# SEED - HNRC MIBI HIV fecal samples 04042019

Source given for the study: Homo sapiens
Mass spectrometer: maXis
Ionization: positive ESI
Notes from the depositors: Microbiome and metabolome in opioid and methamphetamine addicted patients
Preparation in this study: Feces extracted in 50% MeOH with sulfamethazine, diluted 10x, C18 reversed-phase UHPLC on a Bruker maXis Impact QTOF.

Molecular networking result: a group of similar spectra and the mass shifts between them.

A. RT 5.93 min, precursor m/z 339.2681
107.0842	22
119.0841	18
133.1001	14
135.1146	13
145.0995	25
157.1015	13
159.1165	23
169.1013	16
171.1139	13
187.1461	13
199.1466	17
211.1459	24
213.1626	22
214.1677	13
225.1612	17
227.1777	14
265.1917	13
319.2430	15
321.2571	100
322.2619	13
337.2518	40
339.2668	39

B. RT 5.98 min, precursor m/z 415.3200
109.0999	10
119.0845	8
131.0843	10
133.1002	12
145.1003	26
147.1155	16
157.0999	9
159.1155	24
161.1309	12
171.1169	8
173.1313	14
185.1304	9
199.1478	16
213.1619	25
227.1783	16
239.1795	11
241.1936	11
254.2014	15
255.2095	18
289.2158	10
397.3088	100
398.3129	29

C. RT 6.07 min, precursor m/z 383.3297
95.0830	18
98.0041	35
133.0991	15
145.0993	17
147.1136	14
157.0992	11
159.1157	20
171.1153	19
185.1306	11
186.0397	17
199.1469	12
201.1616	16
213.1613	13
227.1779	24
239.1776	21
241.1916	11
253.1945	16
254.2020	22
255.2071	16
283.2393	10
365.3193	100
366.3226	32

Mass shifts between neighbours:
B = C +O2 (31.9903)
B = A +C3H8O2 (76.0520)

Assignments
B: [M+H-2H2O]+, C27H46O5, CC(CCCC(C)C1CCC2C3C(O)CC4CC(O)CCC4(C)C3CC(O)C12C)C(=O)O, trihydroxycholestanoic acid [level 2]. Class: Lipids and lipid-like molecules / Steroids and steroid derivatives.
C: Ion formula C27H43O+; adduct and structure open. Likely class: Steroids and steroid derivatives.
A: Ion formula probably C24H35O+.
